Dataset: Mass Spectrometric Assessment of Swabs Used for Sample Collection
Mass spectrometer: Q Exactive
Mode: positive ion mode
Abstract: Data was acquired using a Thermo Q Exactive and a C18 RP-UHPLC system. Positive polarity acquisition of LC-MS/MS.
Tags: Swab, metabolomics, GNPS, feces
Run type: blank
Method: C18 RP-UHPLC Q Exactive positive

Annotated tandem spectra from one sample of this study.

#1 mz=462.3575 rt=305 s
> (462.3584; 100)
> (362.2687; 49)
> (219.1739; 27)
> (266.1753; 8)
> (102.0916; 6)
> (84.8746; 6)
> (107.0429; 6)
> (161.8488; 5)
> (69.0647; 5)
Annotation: Likely formula C28H47NO4 ([M+H]+, ion C28H48NO4+).
Candidates for C28H47NO4 [M+H]+, with the chance of each: CC(C)(C)c1cc(CCC(=O)OCCN2C(C)(C)CC(O)CC2(C)C)cc(C(C)(C)C)c1O (in silico) (0.21); CC(C)(C)c1cc(CCC(=O)OC2CC(C)(C)N(CCO)C(C)(C)C2)cc(C(C)(C)C)c1O (0.04); CCCCc1cc(CCC(=O)OCCN2C(C)(C)CC(O)CC2(C)C)cc(CCCC)c1O (0.04); something else (0.71)
Assigned peaks: 102.0916 C5H12NO+; 219.1739 C15H23O+; 266.1753 C15H24NO3+; 362.2687 C22H36NO3+; 462.3584 precursor

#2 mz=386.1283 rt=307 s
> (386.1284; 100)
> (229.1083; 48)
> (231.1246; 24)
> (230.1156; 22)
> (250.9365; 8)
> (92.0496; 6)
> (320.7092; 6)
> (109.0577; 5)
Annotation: Likely formula C18H19N5O3S ([M+H]+, ion C18H20N5O3S+). Class: Benzene and substituted derivatives.
Candidates for C18H19N5O3S [M+H]+, with the chance of each: Nc1ccc(S(=O)(=O)Nc2nc3ccccc3nc2N2CCOCC2)cc1 (0.11); something else (0.89)
Assigned peaks: 92.0496 C6H6N+; 229.1083 C12H13N4O+; 230.1156 C12H14N4O+•; 231.1246 C12H15N4O+; 386.1284 precursor

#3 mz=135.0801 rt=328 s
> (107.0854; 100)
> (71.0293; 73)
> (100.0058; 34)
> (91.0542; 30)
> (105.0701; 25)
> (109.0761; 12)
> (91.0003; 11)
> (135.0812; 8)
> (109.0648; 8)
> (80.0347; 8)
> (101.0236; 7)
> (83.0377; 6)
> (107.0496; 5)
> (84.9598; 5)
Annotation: Likely formula C9H10O ([M+H]+, ion C9H11O+). Class: Benzene and substituted derivatives.
Candidates for C9H10O [M+H]+, with the chance of each: 2,4-Dimethylbenzaldehyde, Cc1ccc(C=O)c(C)c1 (0.15); 3,4-Dimethylbenzaldehyde, Cc1ccc(C=O)cc1C (0.09); 3,5-Dimethylbenzaldehyde, Cc1cc(C)cc(C=O)c1 (0.05); 2,3-Dimethylbenzaldehyde, Cc1cccc(C=O)c1C (0.04); something else (0.67)
Assigned peaks: 91.0542 C7H7+ (loss of C2H4O); 105.0701 C8H9+ (loss of CH2O); 107.0496 C7H7O+ (loss of C2H4); 107.0854 C8H11+ (loss of CO); 109.0648 C7H9O+ (loss of C2H2); 135.0812 precursor

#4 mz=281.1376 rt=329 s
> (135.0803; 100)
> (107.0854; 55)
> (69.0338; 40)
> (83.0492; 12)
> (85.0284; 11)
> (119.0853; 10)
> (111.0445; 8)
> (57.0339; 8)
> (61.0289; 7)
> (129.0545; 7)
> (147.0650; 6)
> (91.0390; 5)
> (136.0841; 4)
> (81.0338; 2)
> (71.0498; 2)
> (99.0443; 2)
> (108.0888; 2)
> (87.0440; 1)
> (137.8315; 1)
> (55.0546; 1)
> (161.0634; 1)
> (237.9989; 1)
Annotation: Composition C15H21O5+; not identified further.
Candidates for C15H22O6 [M+H-H2O]+, with the chance of each: Cc1ccc(C2OC(CO)C(O)C(C(O)CO)O2)cc1C (0.27); Cc1ccc(C2OCC(O)C(C(O)C(O)CO)O2)cc1C (0.09); Cc1ccc(C2OCC(O)C(C(O)C(O)CO)O2)c(C)c1 (0.07); something else (0.57)
Assigned peaks: 57.0339 C3H5O+; 61.0289 C2H5O2+; 69.0338 C4H5O+; 83.0492 C5H7O+; 85.0284 C4H5O2+; 91.0390 C3H7O3+; 107.0854 C8H11+; 111.0445 C6H7O2+; 119.0853 C9H11+; 129.0545 C6H9O3+; 135.0803 C9H11O+; 147.0650 C6H11O4+

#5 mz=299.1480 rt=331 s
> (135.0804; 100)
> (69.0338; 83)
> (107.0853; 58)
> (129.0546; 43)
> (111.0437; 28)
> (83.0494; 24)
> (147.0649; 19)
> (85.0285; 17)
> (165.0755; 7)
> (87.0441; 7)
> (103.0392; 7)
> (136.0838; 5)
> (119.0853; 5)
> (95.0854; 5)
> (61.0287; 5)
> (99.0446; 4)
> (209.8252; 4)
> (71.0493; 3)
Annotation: Likely formula C15H22O6 ([M+H]+, ion C15H23O6+).
Candidates for C15H22O6 [M+H]+, with the chance of each: Cc1ccc(C2OCC(O)C(C(O)C(O)CO)O2)cc1C (0.14); Cc1ccc(C2OC(CO)C(O)C(C(O)CO)O2)cc1C (0.11); Cc1ccc(C2OCC(O)C(C(O)C(O)CO)O2)c(C)c1 (0.05); something else (0.70)
Assigned peaks: 61.0287 C2H5O2+; 69.0338 C4H5O+; 83.0494 C5H7O+; 85.0285 C4H5O2+; 87.0441 C4H7O2+; 95.0854 C7H11+; 99.0446 C5H7O2+; 103.0392 C4H7O3+; 107.0853 C8H11+; 111.0437 C6H7O2+; 119.0853 C9H11+; 129.0546 C6H9O3+; 135.0804 C9H11O+; 147.0649 C6H11O4+; 165.0755 C6H13O5+

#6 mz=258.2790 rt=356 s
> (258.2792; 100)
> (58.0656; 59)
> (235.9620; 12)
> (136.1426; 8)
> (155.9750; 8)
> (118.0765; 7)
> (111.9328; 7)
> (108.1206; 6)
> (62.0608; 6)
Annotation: Composition C16H36NO+; not identified further.
Assigned peaks: 58.0656 C3H8N+; 62.0608 C2H8NO+; 258.2792 precursor

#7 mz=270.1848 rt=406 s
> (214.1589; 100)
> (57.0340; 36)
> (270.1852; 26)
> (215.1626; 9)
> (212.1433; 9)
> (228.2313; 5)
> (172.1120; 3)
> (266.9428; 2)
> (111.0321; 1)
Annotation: Likely formula C18H23NO ([M+H]+, ion C18H24NO+).
Assigned peaks: 57.0340 C3H5O+; 212.1433 C15H18N+ (loss of C3H6O); 214.1589 C15H20N+ (loss of C3H4O); 270.1852 precursor

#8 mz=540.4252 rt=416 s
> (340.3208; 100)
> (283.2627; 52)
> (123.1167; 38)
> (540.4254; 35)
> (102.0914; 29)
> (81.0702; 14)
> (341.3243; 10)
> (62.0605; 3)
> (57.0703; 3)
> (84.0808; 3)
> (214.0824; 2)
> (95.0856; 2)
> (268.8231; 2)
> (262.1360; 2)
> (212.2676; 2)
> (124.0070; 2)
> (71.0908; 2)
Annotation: Composition C31H58NO6+; not identified further. Class: Fatty Acyls.
Assigned peaks: 81.0702 C6H9+; 102.0914 C5H12NO+; 123.1167 C9H15+; 283.2627 C18H35O2+; 340.3208 C21H42NO2+; 540.4254 precursor

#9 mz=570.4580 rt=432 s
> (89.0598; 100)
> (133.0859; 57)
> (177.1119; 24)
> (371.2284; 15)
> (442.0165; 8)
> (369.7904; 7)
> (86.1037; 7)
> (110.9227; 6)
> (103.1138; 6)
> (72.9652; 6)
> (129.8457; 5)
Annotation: Likely formula C29H60O9 ([M+NH4]+, ion C29H64NO9+). Class: Organooxygen compounds.
Candidates for C29H60O9 [M+NH4]+, with the chance of each: CCCCCCCCCCCC(C)OCCOCCOCCOCCOCCOCCOCCOCCO (0.26); CCCCCCCCCCCCCOCCOCCOCCOCCOCCOCCOCCOCCO (0.14); CCCCCCCCCCC(CC)OCCOCCOCCOCCOCCOCCOCCOCCO (in silico) (0.04); CCCCCCC(CCCCCC)OCCOCCOCCOCCOCCOCCOCCOCCO (in silico) (0.03); something else (0.53)
Assigned peaks: 89.0598 C4H9O2+; 133.0859 C6H13O3+; 177.1119 C8H17O4+; 371.2284 C16H35O9+

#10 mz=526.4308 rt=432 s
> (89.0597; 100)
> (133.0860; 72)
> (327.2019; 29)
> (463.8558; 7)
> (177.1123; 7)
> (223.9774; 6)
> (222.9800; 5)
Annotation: Likely formula C27H56O8 ([M+NH4]+, ion C27H60NO8+).
Candidates for C27H56O8 [M+NH4]+, with the chance of each: CCCCCCCCCCCCCOCCOCCOCCOCCOCCOCCOCCO (0.19); CCCCCCCCCCCC(C)OCCOCCOCCOCCOCCOCCOCCO (in silico) (0.10); something else (0.71)
Assigned peaks: 327.2019 C14H31O8+

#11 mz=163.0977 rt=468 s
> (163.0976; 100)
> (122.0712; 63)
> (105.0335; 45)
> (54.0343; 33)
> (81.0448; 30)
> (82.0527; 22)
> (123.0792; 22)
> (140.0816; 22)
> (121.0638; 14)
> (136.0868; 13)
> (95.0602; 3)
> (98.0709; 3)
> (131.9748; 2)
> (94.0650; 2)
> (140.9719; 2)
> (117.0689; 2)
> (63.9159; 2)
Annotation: Composition C8H11N4+; not identified further.
Assigned peaks: 54.0343 C3H4N+; 81.0448 C4H5N2+ (loss of C4H6N2); 95.0602 C5H7N2+ (loss of C3H4N2); 98.0709 C4H8N3+ (loss of C4H3N); 121.0638 C6H7N3+•; 122.0712 C6H8N3+ (loss of C2H3N); 123.0792 C6H9N3+•; 136.0868 C7H10N3+ (loss of HCN); 163.0976 precursor

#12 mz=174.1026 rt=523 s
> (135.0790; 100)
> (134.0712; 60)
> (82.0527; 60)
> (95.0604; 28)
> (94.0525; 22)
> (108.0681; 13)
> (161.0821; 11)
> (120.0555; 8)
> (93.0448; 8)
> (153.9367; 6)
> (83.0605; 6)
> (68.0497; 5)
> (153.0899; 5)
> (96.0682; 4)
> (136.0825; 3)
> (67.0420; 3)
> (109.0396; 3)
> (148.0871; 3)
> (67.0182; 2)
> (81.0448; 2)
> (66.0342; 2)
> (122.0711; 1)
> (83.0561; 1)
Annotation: Likely formula C10H11N3 ([M+H]+, ion C10H12N3+).
Candidates for C10H11N3 [M+H]+, with the chance of each: 1-prop-2-ynyl-4,6-dihydro-3aH-benzimidazol-5-imine, C#CCN1C=NC2CC(=N)CC=C21 (0.09); 6-prop-2-ynyl-7,8-dihydro-5H-pyrido[3,4-b]pyrazine, C#CCN1CCc2nccnc2C1 (0.04); 3-prop-2-ynyl-4,5-dihydrobenzimidazol-2-amine, C#CCn1c(N)nc2c1CCC=C2 (0.03); something else (0.84)
Assigned peaks: 68.0497 C4H6N+; 83.0605 C4H7N2+ (loss of C6H5N); 93.0448 C5H5N2+ (loss of C5H7N); 94.0525 C5H6N2+•; 95.0604 C5H7N2+ (loss of C5H5N); 108.0681 C6H8N2+•; 120.0555 C6H6N3+ (loss of C4H6); 134.0712 C7H8N3+ (loss of C3H4); 135.0790 C7H9N3+•

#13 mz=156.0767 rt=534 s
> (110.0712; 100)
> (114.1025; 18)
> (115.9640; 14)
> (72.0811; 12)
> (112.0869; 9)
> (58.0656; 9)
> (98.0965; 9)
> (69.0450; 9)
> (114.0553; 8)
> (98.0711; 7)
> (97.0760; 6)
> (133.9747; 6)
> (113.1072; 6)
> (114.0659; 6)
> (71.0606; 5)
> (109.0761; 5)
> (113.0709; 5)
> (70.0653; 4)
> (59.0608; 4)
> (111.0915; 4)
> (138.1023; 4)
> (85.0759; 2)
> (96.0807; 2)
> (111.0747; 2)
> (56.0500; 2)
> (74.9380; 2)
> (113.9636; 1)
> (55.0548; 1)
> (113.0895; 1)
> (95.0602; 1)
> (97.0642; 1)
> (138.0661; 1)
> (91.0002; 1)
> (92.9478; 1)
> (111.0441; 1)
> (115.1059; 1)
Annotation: Likely formula C6H9N3O2 ([M+H]+, ion C6H10N3O2+).
Candidates for C6H9N3O2 [M+H]+, with the chance of each: histidine, NC(Cc1c[nH]cn1)C(=O)O (0.41); something else (0.59)
Assigned peaks: 58.0656 C3H8N+ (loss of C3H2N2O2); 59.0608 C2H7N2+ (loss of C4H3NO2); 69.0450 C3H5N2+ (loss of C3H5NO2); 70.0653 C4H8N+ (loss of C2H2N2O2); 71.0606 C3H7N2+ (loss of C3H3NO2); 72.0811 C4H10N+ (loss of C2N2O2); 97.0760 C5H9N2+ (loss of CHNO2); 98.0711 C4H8N3+ (loss of C2H2O2); 110.0712 C5H8N3+ (loss of CH2O2); 112.0869 C5H10N3+ (loss of CO2); 113.0709 C5H9N2O+ (loss of HNCO); 114.0553 C5H8NO2+ (loss of CH2N2); 114.0659 C4H8N3O+ (loss of C2H2O)

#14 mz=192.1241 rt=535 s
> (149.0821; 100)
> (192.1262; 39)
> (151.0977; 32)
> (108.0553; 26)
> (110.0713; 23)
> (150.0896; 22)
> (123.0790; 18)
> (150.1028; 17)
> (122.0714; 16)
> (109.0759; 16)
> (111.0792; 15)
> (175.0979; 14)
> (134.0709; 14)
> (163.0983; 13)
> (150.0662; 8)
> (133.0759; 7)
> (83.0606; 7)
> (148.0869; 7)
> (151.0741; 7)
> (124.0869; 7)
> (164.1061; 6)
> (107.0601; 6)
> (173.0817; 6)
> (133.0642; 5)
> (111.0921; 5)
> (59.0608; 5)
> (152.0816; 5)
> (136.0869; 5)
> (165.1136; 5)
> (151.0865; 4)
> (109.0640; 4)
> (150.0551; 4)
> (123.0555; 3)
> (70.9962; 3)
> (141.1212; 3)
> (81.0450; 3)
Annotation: Composition C9H14N5+; not identified further.
Assigned peaks: 59.0608 C2H7N2+; 83.0606 C4H7N2+; 107.0601 C6H7N2+ (loss of C3H7N3); 108.0553 C5H6N3+ (loss of C4H8N2); 109.0759 C6H9N2+ (loss of C3H5N3); 110.0713 C5H8N3+ (loss of C4H6N2); 111.0921 C6H11N2+ (loss of C3H3N3); 122.0714 C6H8N3+ (loss of C3H6N2); 123.0790 C6H9N3+•; 124.0869 C6H10N3+ (loss of C3H4N2); 133.0759 C8H9N2+ (loss of CH5N3); 134.0709 C7H8N3+ (loss of C2H6N2); 136.0869 C7H10N3+ (loss of C2H4N2); 148.0869 C8H10N3+ (loss of CH4N2); 149.0821 C7H9N4+ (loss of C2H5N); 150.0896 C7H10N4+•; 150.1028 C8H12N3+ (loss of CH2N2); 151.0977 C7H11N4+ (loss of C2H3N); 163.0983 C8H11N4+ (loss of CH3N); 165.1136 C8H13N4+ (loss of HCN); 175.0979 C9H11N4+ (loss of NH3); 192.1262 precursor

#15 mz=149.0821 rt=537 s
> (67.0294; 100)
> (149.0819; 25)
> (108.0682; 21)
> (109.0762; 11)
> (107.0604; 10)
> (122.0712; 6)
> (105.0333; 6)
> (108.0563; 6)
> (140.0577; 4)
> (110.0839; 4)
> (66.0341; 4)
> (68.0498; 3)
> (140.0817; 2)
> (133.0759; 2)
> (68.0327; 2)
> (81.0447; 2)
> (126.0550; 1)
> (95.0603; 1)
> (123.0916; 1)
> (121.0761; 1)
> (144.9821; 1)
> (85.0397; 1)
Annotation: Composition C7H9N4+; not identified further. Possibly an in-source product of 14.
Assigned peaks: 67.0294 C3H3N2+ (loss of C4H6N2); 107.0604 C6H7N2+ (loss of CH2N2); 108.0563 C5H6N3+ (loss of C2H3N); 108.0682 C6H8N2+•; 109.0762 C6H9N2+ (loss of CN2); 122.0712 C6H8N3+ (loss of HCN); 149.0819 precursor

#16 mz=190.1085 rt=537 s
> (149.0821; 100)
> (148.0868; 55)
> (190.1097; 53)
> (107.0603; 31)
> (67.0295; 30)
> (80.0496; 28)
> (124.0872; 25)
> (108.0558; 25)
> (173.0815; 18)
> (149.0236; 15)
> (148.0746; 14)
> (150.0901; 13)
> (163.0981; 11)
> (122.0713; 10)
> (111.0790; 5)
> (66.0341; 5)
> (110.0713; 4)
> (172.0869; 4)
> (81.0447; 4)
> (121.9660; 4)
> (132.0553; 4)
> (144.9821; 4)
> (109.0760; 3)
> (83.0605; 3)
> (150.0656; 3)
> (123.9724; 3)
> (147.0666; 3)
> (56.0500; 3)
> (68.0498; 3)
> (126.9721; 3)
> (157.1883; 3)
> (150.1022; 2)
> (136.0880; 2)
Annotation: Composition C9H12N5+; not identified further.
Assigned peaks: 66.0341 C4H4N+; 67.0295 C3H3N2+; 80.0496 C5H6N+; 107.0603 C6H7N2+ (loss of C3H5N3); 108.0558 C5H6N3+ (loss of C4H6N2); 110.0713 C5H8N3+ (loss of C4H4N2); 122.0713 C6H8N3+ (loss of C3H4N2); 124.0872 C6H10N3+ (loss of C3H2N2); 148.0746 C7H8N4+•; 148.0868 C8H10N3+ (loss of CH2N2); 149.0821 C7H9N4+ (loss of C2H3N); 150.0901 C7H10N4+•; 163.0981 C8H11N4+ (loss of HCN); 173.0815 C9H9N4+ (loss of NH3); 190.1097 precursor

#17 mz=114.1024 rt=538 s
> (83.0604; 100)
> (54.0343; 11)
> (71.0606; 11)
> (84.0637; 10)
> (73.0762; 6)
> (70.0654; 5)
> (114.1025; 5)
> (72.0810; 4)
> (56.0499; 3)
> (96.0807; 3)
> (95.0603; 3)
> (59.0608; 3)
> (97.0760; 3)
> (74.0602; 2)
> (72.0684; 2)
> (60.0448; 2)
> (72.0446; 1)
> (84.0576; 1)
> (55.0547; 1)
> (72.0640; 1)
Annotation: Likely formula C5H11N3 ([M+H]+, ion C5H12N3+).
Assigned peaks: 54.0343 C3H4N+ (loss of C2H8N2); 70.0654 C4H8N+ (loss of CH4N2); 71.0606 C3H7N2+ (loss of C2H5N); 72.0810 C4H10N+ (loss of CH2N2); 73.0762 C3H9N2+ (loss of C2H3N); 83.0604 C4H7N2+ (loss of CH5N); 114.1025 precursor

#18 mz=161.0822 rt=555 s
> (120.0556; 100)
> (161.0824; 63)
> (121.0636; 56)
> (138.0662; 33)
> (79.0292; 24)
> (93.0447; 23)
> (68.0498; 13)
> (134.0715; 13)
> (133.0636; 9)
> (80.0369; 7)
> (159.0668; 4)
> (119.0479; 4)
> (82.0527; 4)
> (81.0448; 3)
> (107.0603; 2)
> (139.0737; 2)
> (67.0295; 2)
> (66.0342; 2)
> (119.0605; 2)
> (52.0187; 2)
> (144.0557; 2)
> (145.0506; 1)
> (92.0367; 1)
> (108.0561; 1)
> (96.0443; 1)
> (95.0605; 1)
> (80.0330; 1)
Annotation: Composition C8H9N4+; not identified further.
Assigned peaks: 68.0498 C4H6N+ (loss of C4H3N3); 79.0292 C4H3N2+ (loss of C4H6N2); 93.0447 C5H5N2+ (loss of C3H4N2); 120.0556 C6H6N3+ (loss of C2H3N); 121.0636 C6H7N3+•; 134.0715 C7H8N3+ (loss of HCN); 161.0824 precursor
